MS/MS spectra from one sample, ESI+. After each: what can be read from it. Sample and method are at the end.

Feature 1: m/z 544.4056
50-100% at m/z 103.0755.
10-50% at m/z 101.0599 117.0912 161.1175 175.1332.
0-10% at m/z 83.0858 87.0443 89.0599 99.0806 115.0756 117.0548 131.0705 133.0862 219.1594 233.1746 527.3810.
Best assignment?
C26H58NO10+; most likely C26H54O10 as [M+NH4]+. No structure assigned. It comes off at 7.8 min.
Chance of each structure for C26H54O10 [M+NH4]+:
CC(O)COC(C)COC(C)COC(C)COC(C)COC(C)COC(C)COC(C)COCCO (in silico) 0.13
CC(CO)OCC(C)OCC(C)OCC(C)OCC(C)OCC(C)OCC(C)OCC(C)OCCO (in silico) 0.08
none of these 0.79
Peak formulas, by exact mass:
89.0599 = C4H9O2+
101.0599 = C5H9O2+
103.0755 = C5H11O2+
115.0756 = C6H11O2+
117.0548 = C5H9O3+
117.0912 = C6H13O2+
133.0862 = C6H13O3+
161.1175 = C8H17O3+
175.1332 = C9H19O3+
219.1594 = C11H23O4+

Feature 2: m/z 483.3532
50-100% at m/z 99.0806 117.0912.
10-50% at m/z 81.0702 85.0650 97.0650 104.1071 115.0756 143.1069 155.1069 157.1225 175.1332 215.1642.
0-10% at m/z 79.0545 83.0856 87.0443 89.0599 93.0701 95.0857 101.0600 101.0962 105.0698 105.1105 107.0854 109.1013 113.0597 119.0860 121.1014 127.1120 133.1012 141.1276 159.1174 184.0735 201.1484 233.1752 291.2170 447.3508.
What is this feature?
C24H51O9+; most likely C24H50O9 as [M+H]+. No structure assigned. It comes off at 7.9 min.
Chance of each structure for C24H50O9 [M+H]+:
PPG (8), CC(O)COC(C)COC(C)COC(C)COC(C)COC(C)COC(C)COC(C)CO 0.10
OCCCOCCCOCCCOCCCOCCCOCCCOCCCOCCCO 0.04
none of these 0.86
Peak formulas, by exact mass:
79.0545 = C6H7+
81.0702 = C6H9+
83.0856 = C6H11+
85.0650 = C5H9O+
87.0443 = C4H7O2+
95.0857 = C7H11+
97.0650 = C6H9O+
99.0806 = C6H11O+
101.0600 = C5H9O2+
101.0962 = C6H13O+
107.0854 = C8H11+
109.1013 = C8H13+
113.0597 = C6H9O2+
115.0756 = C6H11O2+
117.0912 = C6H13O2+
119.0860 = C9H11+
121.1014 = C9H13+
127.1120 = C8H15O+
143.1069 = C8H15O2+
155.1069 = C9H15O2+
157.1225 = C9H17O2+
175.1332 = C9H19O3+
215.1642 = C12H23O3+
233.1752 = C12H25O4+
291.2170 = C15H31O5+

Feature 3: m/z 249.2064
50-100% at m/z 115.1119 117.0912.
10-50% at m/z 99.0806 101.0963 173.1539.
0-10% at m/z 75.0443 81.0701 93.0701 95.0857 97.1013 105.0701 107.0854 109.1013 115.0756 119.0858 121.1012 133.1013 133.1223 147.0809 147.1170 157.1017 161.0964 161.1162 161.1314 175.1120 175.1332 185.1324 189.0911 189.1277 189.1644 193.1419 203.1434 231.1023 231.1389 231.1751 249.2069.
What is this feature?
C13H29O4+; most likely C13H28O4 as [M+H]+. No structure assigned. It comes off at 7.9 min.
Peak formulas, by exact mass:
81.0701 = C6H9+
97.1013 = C7H13+
99.0806 = C6H11O+
101.0963 = C6H13O+
115.0756 = C6H11O2+
115.1119 = C7H15O+
117.0912 = C6H13O2+
173.1539 = C10H21O2+ (C3H8O2 lost)
175.1332 = C9H19O3+ (C4H10O lost)
249.2069 = precursor

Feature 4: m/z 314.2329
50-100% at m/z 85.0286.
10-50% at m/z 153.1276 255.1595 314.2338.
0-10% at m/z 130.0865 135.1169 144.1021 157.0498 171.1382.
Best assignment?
CAR 10:1, C17H31NO4, [M+H]+; acylcarnitine by its class-specific fragments. It comes off at 7.9 min.
Peak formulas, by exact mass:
85.0286 = C4H5O2+
153.1276 = C10H17O+
157.0498 = C7H9O4+
255.1595 = C14H23O4+ (C3H9N lost)
314.2338 = precursor

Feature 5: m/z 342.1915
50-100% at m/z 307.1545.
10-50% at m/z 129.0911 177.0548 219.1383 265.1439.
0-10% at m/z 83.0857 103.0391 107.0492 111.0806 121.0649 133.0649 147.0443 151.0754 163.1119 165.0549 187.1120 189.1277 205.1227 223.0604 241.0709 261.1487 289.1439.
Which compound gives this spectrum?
Composition C17H28NO6+; not identified further. It comes off at 7.9 min.
Peak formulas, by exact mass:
83.0857 = C6H11+
103.0391 = C4H7O3+
111.0806 = C7H11O+
121.0649 = C8H9O+
129.0911 = C7H13O2+
151.0754 = C9H11O2+
163.1119 = C11H15O+
177.0548 = C10H9O3+
205.1227 = C13H17O2+
219.1383 = C14H19O2+
241.0709 = C11H13O6+
261.1487 = C16H21O3+ (CH7NO3 lost)
265.1439 = C15H21O4+ (C2H7NO2 lost)
307.1545 = C17H23O5+ (H2O + NH3 lost)

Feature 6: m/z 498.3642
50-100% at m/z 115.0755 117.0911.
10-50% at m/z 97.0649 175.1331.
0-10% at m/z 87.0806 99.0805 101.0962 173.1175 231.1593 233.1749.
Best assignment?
C24H52NO9+; most likely C24H48O9 as [M+NH4]+. No structure assigned. It comes off at 8.0 min.
Peak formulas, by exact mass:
97.0649 = C6H9O+
99.0805 = C6H11O+
115.0755 = C6H11O2+
117.0911 = C6H13O2+
173.1175 = C9H17O3+
175.1331 = C9H19O3+
231.1593 = C12H23O4+
233.1749 = C12H25O4+

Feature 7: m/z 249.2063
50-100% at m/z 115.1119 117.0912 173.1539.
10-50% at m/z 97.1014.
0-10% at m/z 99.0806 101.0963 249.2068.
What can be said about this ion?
Composition C13H29O4+; not identified further. It comes off at 8.0 min.
Peak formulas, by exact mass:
97.1014 = C7H13+
101.0963 = C6H13O+
115.1119 = C7H15O+
117.0912 = C6H13O2+
173.1539 = C10H21O2+ (C3H8O2 lost)
249.2068 = precursor

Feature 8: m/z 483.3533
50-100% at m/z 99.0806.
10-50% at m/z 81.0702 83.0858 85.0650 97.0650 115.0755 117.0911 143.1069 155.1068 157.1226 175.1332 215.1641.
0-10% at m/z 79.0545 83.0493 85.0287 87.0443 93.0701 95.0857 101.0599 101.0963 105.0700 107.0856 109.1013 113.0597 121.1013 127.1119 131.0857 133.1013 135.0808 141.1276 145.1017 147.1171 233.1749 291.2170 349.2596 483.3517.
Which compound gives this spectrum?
C24H51O9+; most likely C24H50O9 as [M+H]+. No structure assigned. It comes off at 8.1 min.
Chance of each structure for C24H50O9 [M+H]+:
PPG (8), CC(O)COC(C)COC(C)COC(C)COC(C)COC(C)COC(C)COC(C)CO 0.10
OCCCOCCCOCCCOCCCOCCCOCCCOCCCOCCCO 0.04
none of these 0.86
Peak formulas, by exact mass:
81.0702 = C6H9+
83.0858 = C6H11+
85.0650 = C5H9O+
87.0443 = C4H7O2+
95.0857 = C7H11+
97.0650 = C6H9O+
99.0806 = C6H11O+
101.0599 = C5H9O2+
107.0856 = C8H11+
109.1013 = C8H13+
113.0597 = C6H9O2+
115.0755 = C6H11O2+
117.0911 = C6H13O2+
127.1119 = C8H15O+
141.1276 = C9H17O+
143.1069 = C8H15O2+
155.1068 = C9H15O2+
157.1226 = C9H17O2+
175.1332 = C9H19O3+
215.1641 = C12H23O3+
233.1749 = C12H25O4+
291.2170 = C15H31O5+
483.3517 = precursor

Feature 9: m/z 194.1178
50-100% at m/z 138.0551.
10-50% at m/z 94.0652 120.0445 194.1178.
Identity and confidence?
C11H16NO2+; most likely C11H15NO2 as [M+H]+. No structure assigned. It comes off at 8.1 min.
Chance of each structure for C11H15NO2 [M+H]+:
Butyl 4-aminobenzoate, CCCCOC(=O)c1ccc(N)cc1 0.43
4-(Butylamino)benzoic acid, CCCCNc1ccc(C(=O)O)cc1 0.11
none of these 0.46
Peak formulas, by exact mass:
94.0652 = C6H8N+
120.0445 = C7H6NO+ (C4H10O lost)
138.0551 = C7H8NO2+ (C4H8 lost)
194.1178 = precursor

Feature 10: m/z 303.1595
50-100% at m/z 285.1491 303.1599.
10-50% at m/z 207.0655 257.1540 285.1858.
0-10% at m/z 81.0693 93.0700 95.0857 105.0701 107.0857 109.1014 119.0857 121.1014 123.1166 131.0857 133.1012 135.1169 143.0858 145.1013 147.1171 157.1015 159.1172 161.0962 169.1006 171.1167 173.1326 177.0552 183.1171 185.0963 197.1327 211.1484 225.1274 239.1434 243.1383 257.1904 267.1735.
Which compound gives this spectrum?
Composition C18H23O4+; not identified further. It comes off at 8.2 min.
Peak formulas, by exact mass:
81.0693 = C6H9+
93.0700 = C7H9+
95.0857 = C7H11+
105.0701 = C8H9+
107.0857 = C8H11+
109.1014 = C8H13+
119.0857 = C9H11+
121.1014 = C9H13+
133.1012 = C10H13+
135.1169 = C10H15+
145.1013 = C11H13+
147.1171 = C11H15+
157.1015 = C12H13+
159.1172 = C12H15+
171.1167 = C13H15+
183.1171 = C14H15+
185.0963 = C13H13O+
197.1327 = C15H17+
207.0655 = C11H11O4+ (C7H12 lost)
211.1484 = C16H19+ (C2H4O4 lost)
225.1274 = C16H17O+ (C2H6O3 lost)
239.1434 = C17H19O+ (CH2O2 + H2O lost)
243.1383 = C16H19O2+ (C2H4O2 lost)
257.1540 = C17H21O2+ (CH2O2 lost)
285.1491 = C18H21O3+ (H2O lost)
303.1599 = precursor

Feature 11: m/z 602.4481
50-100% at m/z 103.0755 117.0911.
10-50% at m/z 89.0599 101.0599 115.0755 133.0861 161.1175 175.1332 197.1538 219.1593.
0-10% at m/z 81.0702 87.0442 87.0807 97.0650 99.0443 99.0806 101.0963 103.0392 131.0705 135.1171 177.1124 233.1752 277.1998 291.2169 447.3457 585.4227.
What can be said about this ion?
C29H64NO11+; most likely C29H60O11 as [M+NH4]+. No structure assigned. It comes off at 8.3 min.
Peak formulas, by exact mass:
87.0442 = C4H7O2+
89.0599 = C4H9O2+
97.0650 = C6H9O+
99.0806 = C6H11O+
101.0599 = C5H9O2+
101.0963 = C6H13O+
103.0755 = C5H11O2+
115.0755 = C6H11O2+
117.0911 = C6H13O2+
131.0705 = C6H11O3+
133.0861 = C6H13O3+
161.1175 = C8H17O3+
175.1332 = C9H19O3+
197.1538 = C12H21O2+
219.1593 = C11H23O4+
233.1752 = C12H25O4+

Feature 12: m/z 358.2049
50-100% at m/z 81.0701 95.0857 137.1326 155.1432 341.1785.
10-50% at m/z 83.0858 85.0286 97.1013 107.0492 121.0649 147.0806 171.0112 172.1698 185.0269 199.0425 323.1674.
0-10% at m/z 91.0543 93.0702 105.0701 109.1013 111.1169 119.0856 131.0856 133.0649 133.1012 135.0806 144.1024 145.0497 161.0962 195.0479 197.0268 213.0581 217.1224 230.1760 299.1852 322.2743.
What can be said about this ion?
Composition C18H32NO4S+; not identified further. It comes off at 8.4 min.
Peak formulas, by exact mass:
81.0701 = C6H9+
83.0858 = C6H11+
85.0286 = C4H5O2+
91.0543 = C7H7+
93.0702 = C7H9+
95.0857 = C7H11+
97.1013 = C7H13+
105.0701 = C8H9+
107.0492 = C7H7O+
109.1013 = C8H13+
111.1169 = C8H15+
119.0856 = C9H11+
121.0649 = C8H9O+
131.0856 = C10H11+
133.0649 = C9H9O+
133.1012 = C10H13+
135.0806 = C9H11O+
137.1326 = C10H17+
145.0497 = C6H9O4+
147.0806 = C10H11O+
155.1432 = C10H19O+
161.0962 = C11H13O+
171.0112 = C7H7O3S+
172.1698 = C10H22NO+
185.0269 = C8H9O3S+
195.0479 = C10H11O2S+
199.0425 = C9H11O3S+
213.0581 = C10H13O3S+
230.1760 = C12H24NO3+
323.1674 = C18H27O3S+ (H2O + NH3 lost)
341.1785 = C18H29O4S+ (NH3 lost)

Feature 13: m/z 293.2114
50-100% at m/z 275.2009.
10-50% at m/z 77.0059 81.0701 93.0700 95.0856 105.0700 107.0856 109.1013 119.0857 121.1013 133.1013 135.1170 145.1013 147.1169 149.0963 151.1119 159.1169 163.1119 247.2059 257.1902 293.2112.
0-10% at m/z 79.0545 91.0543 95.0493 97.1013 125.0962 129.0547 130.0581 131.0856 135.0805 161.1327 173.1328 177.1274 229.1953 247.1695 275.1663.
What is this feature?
Composition C18H29O3+; not identified further. It comes off at 8.5 min.
Peak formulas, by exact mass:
79.0545 = C6H7+
81.0701 = C6H9+
91.0543 = C7H7+
93.0700 = C7H9+
95.0493 = C6H7O+
95.0856 = C7H11+
97.1013 = C7H13+
105.0700 = C8H9+
107.0856 = C8H11+
109.1013 = C8H13+
119.0857 = C9H11+
121.1013 = C9H13+
125.0962 = C8H13O+
129.0547 = C6H9O3+
131.0856 = C10H11+
133.1013 = C10H13+
135.0805 = C9H11O+
135.1170 = C10H15+
145.1013 = C11H13+
147.1169 = C11H15+
149.0963 = C10H13O+
151.1119 = C10H15O+
159.1169 = C12H15+
161.1327 = C12H17+
163.1119 = C11H15O+
173.1328 = C13H17+
177.1274 = C12H17O+
229.1953 = C17H25+ (CH2O2 + H2O lost)
247.1695 = C16H23O2+ (C2H6O lost)
247.2059 = C17H27O+ (CH2O2 lost)
257.1902 = C18H25O+ (2 H2O lost)
275.2009 = C18H27O2+ (H2O lost)
293.2112 = precursor

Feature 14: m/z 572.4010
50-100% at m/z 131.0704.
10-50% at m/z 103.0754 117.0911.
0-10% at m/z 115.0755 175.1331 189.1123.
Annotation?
C27H58NO11+; most likely C27H54O11 as [M+NH4]+. No structure assigned. It comes off at 8.5 min.
Chance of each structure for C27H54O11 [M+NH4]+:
CC(O)COC(C)COC(C)COC(C)COC(C)COC(C)COC(C)COC(C)COC(C)C(=O)O (in silico) 0.21
CC(O)COC(C)COC(C)COC(C)C(=O)OC(C)COC(C)COC(C)COC(C)COC(C)CO 0.06
CC(O)COC(C)COC(C)COC(C)COC(C)COC(C)COC(C)COC(C)COCCC(=O)O 0.04
none of these 0.69
Peak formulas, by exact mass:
103.0754 = C5H11O2+
117.0911 = C6H13O2+
131.0704 = C6H11O3+
175.1331 = C9H19O3+
189.1123 = C9H17O4+

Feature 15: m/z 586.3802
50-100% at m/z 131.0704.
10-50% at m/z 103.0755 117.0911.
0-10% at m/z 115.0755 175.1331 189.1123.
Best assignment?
C27H56NO12+; most likely C27H52O12 as [M+NH4]+. No structure assigned. It comes off at 8.5 min.
Peak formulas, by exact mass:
103.0755 = C5H11O2+
117.0911 = C6H13O2+
131.0704 = C6H11O3+
175.1331 = C9H19O3+
189.1123 = C9H17O4+

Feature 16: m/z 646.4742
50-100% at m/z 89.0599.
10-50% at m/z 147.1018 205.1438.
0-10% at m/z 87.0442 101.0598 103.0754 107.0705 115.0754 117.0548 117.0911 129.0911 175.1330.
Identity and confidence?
C31H68NO12+; most likely C31H64O12 as [M+NH4]+. No structure assigned. It comes off at 8.5 min.
Chance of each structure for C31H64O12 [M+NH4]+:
CC(CO)OCC(C)OCC(C)OCC(C)OCC(C)OCC(C)OCC(C)OCC(C)OCC(C)OCCOCCO (in silico) 0.13
COCC(O)COC(C)COC(C)COC(C)COC(C)COC(C)COC(C)COC(C)COC(C)COC(C)CO 0.06
CC(O)COC(C)COC(C)COC(C)COC(C)COC(C)COC(C)COC(C)COC(C)COCCOCCO (in silico) 0.03
none of these 0.78
Peak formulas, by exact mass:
87.0442 = C4H7O2+
89.0599 = C4H9O2+
117.0548 = C5H9O3+
117.0911 = C6H13O2+
147.1018 = C7H15O3+
205.1438 = C10H21O4+

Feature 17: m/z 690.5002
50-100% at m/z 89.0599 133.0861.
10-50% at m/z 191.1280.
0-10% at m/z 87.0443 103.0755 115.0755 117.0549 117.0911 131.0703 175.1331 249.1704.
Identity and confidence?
C33H72NO13+; most likely C33H68O13 as [M+NH4]+. No structure assigned. It comes off at 8.5 min.
Peak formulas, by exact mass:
87.0443 = C4H7O2+
89.0599 = C4H9O2+
103.0755 = C5H11O2+
117.0911 = C6H13O2+
133.0861 = C6H13O3+
191.1280 = C9H19O4+

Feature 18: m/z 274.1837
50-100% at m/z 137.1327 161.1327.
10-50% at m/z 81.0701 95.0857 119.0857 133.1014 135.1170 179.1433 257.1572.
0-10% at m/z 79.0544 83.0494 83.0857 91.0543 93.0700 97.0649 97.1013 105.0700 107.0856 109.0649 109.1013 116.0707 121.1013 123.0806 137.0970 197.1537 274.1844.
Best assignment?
Composition C14H28NO2S+; not identified further. It comes off at 8.5 min.
Peak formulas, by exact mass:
81.0701 = C6H9+
83.0857 = C6H11+
91.0543 = C7H7+
93.0700 = C7H9+
95.0857 = C7H11+
97.1013 = C7H13+
105.0700 = C8H9+
107.0856 = C8H11+
109.1013 = C8H13+
119.0857 = C9H11+
121.1013 = C9H13+
123.0806 = C8H11O+
133.1014 = C10H13+
135.1170 = C10H15+
137.1327 = C10H17+
161.1327 = C12H17+
179.1433 = C12H19O+ (C2H9NOS lost)
257.1572 = C14H25O2S+ (NH3 lost)
274.1844 = precursor

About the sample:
Source given for the study: environmental samples
MS platform: Q Exactive
Study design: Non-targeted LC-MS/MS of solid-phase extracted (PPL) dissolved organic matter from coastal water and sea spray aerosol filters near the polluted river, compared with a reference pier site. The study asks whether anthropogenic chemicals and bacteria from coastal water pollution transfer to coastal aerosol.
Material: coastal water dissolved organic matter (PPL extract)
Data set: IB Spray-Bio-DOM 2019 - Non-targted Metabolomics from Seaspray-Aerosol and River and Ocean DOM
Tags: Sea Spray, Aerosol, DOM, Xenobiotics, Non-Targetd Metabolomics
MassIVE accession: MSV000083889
